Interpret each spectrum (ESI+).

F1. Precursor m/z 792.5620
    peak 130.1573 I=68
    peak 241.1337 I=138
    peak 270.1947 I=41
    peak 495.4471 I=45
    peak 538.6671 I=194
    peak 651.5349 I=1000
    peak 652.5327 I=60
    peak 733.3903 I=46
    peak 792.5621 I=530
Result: [M+H]+ of PE 40:6, C45H78NO8P (rule-based lipid annotation). Only the total of carbons and double bonds is known. Elutes at 9.9 min.
Peak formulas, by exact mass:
- m/z 792.5621 C45H79NO8P+ precursor
- m/z 651.5349 C43H71O4+

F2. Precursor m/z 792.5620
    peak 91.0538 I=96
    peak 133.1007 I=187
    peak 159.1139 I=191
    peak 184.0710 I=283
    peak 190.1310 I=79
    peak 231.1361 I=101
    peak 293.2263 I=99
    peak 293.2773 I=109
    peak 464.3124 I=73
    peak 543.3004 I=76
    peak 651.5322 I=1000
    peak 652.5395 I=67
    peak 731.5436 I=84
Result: Fragments are those of a phosphatidylethanolamine. Mass fits PE 40:6, C45H78NO8P, as [M+H]+. Only the total of carbons and double bonds is known. Elutes at 8.7 min.
Peak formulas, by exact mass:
- m/z 464.3124 C23H47NO6P+
- m/z 293.2263 C22H29+
- m/z 133.1007 C10H13+
- m/z 91.0538 C7H7+

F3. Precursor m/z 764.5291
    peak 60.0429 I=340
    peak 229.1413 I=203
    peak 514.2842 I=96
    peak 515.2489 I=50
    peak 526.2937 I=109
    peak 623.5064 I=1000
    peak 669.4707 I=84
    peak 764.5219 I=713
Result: Fragments are those of a phosphatidylethanolamine. Mass fits PE 38:6, C43H74NO8P, as [M+H]+. Elutes at 9.7 min.
Peak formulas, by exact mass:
- m/z 764.5219 C43H75NO8P+ precursor
- m/z 623.5064 C41H67O4+
- m/z 526.2937 C27H45NO7P+

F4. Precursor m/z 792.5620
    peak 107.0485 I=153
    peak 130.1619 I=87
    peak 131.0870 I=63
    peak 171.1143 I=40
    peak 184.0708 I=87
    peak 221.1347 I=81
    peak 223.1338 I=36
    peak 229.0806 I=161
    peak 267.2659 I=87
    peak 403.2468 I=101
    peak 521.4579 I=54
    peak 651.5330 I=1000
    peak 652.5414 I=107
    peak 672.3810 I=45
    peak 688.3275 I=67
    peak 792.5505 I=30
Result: [M+H]+ of PE 40:6, C45H78NO8P (rule-based lipid annotation). Only the total of carbons and double bonds is known. Elutes at 9.9 min.
Peak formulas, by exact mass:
- m/z 792.5505 C45H79NO8P+ precursor
- m/z 652.5414 C39H75NO4P+
- m/z 651.5330 C43H71O4+
- m/z 521.4579 C33H61O4+
- m/z 107.0485 C7H7O+

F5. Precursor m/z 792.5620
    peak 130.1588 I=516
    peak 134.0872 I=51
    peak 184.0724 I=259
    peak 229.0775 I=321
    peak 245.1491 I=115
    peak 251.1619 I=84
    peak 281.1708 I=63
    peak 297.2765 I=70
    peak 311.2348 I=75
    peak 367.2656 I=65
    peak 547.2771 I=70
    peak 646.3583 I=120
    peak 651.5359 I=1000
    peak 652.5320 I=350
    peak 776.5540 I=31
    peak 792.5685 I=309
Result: Ion formula C45H79NO8P+; adduct and structure open. Class: Glycerophospholipids. Elutes at 10.4 min.
Peak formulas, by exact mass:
- m/z 652.5320 C42H70NO4+
- m/z 651.5359 C43H71O4+
- m/z 297.2765 C19H37O2+
- m/z 184.0724 C5H15NO4P+
- m/z 130.1588 C8H20N+

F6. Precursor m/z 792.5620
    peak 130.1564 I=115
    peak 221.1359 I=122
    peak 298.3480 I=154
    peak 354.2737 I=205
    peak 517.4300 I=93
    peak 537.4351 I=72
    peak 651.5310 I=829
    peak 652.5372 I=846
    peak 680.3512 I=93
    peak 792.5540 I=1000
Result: phosphatidylethanolamine; PE 40:6; C45H78NO8P; [M+H]+. Sum composition; the individual chains are not resolved. Elutes at 8.7 min.
Peak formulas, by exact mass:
- m/z 792.5540 C45H79NO8P+ precursor
- m/z 298.3480 C20H44N+

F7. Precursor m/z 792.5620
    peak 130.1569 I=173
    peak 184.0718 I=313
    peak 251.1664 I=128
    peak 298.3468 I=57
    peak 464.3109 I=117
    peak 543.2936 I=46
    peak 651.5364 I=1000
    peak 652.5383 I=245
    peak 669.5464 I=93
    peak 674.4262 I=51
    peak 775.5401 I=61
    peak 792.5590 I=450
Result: Ion formula C45H79NO8P+; adduct and structure open. Class: Glycerophospholipids. Elutes at 10.2 min.
Peak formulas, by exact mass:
- m/z 792.5590 C45H79NO8P+ precursor
- m/z 669.5464 C43H73O5+
- m/z 651.5364 C43H71O4+
- m/z 464.3109 C23H47NO6P+
- m/z 298.3468 C20H44N+
- m/z 251.1664 C18H21N+•
- m/z 184.0718 C9H12O4+•

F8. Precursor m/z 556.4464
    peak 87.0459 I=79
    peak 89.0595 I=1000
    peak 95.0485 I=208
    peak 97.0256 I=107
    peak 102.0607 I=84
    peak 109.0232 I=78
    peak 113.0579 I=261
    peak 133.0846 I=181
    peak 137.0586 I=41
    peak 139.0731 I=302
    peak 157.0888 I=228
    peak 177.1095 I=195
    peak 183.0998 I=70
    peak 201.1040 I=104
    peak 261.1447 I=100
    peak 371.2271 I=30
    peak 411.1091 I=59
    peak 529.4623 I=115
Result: Ion formula C28H62NO9+; adduct and structure open. Class: Organooxygen compounds. Elutes at 10.9 min.
Peak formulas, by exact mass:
- m/z 157.0888 C11H11N+•
- m/z 137.0586 C8H9O2+
- m/z 95.0485 C6H7O+
- m/z 89.0595 C4H9O2+

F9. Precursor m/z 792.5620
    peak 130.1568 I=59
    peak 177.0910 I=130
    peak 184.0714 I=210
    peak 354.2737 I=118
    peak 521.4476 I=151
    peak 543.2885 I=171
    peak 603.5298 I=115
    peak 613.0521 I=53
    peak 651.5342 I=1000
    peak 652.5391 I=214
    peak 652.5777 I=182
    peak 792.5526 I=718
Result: Level 3: PE 40:6 | C45H78NO8P | [M+H]+. Sum composition; the individual chains are not resolved. Elutes at 9.3 min.
Peak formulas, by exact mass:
- m/z 792.5526 C45H79NO8P+ precursor
- m/z 651.5342 C43H71O4+
- m/z 177.0910 C11H13O2+

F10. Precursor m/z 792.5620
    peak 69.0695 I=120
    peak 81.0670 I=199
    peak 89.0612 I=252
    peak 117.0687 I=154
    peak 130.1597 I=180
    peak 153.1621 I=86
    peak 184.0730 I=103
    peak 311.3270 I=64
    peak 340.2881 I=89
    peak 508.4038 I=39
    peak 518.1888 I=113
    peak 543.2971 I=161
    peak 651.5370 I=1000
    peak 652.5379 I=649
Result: Ion formula C45H79NO8P+; adduct and structure open. Class: Glycerophospholipids. Elutes at 9.6 min.
Peak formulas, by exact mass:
- m/z 651.5370 C43H71O4+
- m/z 543.2971 C27H46NO8P+•
- m/z 184.0730 C5H15NO4P+
- m/z 130.1597 C8H20N+
- m/z 117.0687 C9H9+
- m/z 69.0695 C5H9+

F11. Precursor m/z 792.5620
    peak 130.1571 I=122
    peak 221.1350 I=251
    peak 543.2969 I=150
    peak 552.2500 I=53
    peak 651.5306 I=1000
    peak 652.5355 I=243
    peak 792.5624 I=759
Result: PE 40:6, C45H78NO8P, [M+H]+; phosphatidylethanolamine by its class-specific fragments. Only the total of carbons and double bonds is known. Elutes at 10.7 min.
Peak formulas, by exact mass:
- m/z 543.2969 C27H46NO8P+•

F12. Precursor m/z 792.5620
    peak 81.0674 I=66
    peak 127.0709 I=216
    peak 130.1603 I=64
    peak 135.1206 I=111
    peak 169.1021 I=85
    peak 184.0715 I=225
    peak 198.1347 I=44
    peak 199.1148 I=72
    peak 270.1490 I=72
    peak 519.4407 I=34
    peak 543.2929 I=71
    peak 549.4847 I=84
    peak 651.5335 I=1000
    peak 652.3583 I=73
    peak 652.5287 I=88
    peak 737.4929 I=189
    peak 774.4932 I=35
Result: Fragments are those of a phosphatidylethanolamine. Mass fits PE 40:6, C45H78NO8P, as [M+H]+. Elutes at 10.1 min.
Peak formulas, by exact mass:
- m/z 651.5335 C43H71O4+
- m/z 549.4847 C35H65O4+
- m/z 270.1490 C17H20NO2+
- m/z 169.1021 C13H13+

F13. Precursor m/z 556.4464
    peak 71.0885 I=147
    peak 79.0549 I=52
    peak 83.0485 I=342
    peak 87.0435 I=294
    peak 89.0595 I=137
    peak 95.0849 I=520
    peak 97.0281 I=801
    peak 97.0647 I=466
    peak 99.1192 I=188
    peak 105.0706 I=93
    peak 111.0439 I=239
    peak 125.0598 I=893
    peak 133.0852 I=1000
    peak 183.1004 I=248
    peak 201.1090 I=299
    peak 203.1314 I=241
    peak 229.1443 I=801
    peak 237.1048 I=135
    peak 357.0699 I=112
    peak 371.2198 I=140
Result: Ion formula C28H62NO9+; adduct and structure open. Class: Organooxygen compounds. Elutes at 8.6 min.
Peak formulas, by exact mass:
- m/z 229.1443 C12H21O4+
- m/z 203.1314 C13H17NO+•
- m/z 183.1004 C10H15O3+
- m/z 133.0852 C6H13O3+
- m/z 125.0598 C7H9O2+
- m/z 111.0439 C6H7O2+
- m/z 105.0706 C8H9+
- m/z 97.0647 C6H9O+
- m/z 97.0281 C5H5O2+
- m/z 95.0849 C7H11+
- m/z 89.0595 C4H9O2+
- m/z 87.0435 C4H7O2+
- m/z 83.0485 C5H7O+
- m/z 79.0549 C6H7+

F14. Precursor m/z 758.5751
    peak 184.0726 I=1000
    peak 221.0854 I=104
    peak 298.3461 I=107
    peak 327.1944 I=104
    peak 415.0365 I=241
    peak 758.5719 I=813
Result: PC 34:2, C42H80NO8P, [M+H]+; phosphatidylcholine by its class-specific fragments. Only the total of carbons and double bonds is known. Elutes at 8.5 min.
Peak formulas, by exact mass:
- m/z 758.5719 C42H81NO8P+ precursor
- m/z 298.3461 C20H44N+
- m/z 184.0726 C5H15NO4P+

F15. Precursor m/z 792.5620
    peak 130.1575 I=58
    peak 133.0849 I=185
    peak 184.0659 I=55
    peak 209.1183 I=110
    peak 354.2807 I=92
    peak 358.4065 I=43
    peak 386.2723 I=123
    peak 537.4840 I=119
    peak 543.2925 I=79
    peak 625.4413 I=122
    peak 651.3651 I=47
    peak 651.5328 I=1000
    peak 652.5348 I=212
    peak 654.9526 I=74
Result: PE 40:6, C45H78NO8P, [M+H]+; phosphatidylethanolamine by its class-specific fragments. Elutes at 10.7 min.
Peak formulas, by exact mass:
- m/z 651.5328 C43H71O4+
- m/z 537.4840 C34H65O4+
- m/z 354.2807 C24H36NO+
- m/z 209.1183 C12H17O3+

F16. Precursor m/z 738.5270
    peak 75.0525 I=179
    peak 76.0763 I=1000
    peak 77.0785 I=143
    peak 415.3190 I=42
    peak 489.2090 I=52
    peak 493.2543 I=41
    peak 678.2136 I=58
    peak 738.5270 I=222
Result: Unknown. Elutes at 11.3 min.

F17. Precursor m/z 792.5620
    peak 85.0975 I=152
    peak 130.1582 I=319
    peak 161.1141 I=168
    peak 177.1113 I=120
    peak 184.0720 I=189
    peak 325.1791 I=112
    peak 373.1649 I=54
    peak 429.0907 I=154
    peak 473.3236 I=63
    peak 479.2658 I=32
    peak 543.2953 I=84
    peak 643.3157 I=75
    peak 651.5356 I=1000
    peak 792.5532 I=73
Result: Ion formula C45H79NO8P+; adduct and structure open. Class: Glycerophospholipids. Elutes at 11.4 min.
Peak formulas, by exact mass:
- m/z 792.5532 C45H79NO8P+ precursor
- m/z 651.5356 C43H71O4+
- m/z 184.0720 C5H15NO4P+
- m/z 130.1582 C8H20N+

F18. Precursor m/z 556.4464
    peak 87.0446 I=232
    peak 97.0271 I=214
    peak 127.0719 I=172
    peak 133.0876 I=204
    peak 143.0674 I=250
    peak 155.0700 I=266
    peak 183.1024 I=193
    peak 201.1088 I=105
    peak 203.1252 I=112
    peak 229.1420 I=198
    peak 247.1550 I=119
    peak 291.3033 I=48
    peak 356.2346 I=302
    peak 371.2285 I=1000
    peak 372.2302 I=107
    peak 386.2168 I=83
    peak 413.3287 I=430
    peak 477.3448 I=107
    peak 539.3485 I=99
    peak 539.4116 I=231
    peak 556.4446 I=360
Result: Ion formula C28H62NO9+; adduct and structure open. Class: Organooxygen compounds. Elutes at 8.9 min.
Peak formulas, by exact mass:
- m/z 556.4446 C28H62NO9+ precursor
- m/z 539.4116 C28H59O9+ loss of NH3
- m/z 371.2285 C16H35O9+
- m/z 291.3033 C21H39+
- m/z 247.1550 C12H23O5+
- m/z 229.1420 C12H21O4+
- m/z 183.1024 C10H15O3+
- m/z 155.0700 C8H11O3+
- m/z 87.0446 C4H7O2+

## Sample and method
Acquired on: 6560 Q-TOF LC/MS
Study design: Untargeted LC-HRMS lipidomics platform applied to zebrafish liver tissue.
Run type: pooled QC
Data set: Lipidomics of zebrafish liver tissues
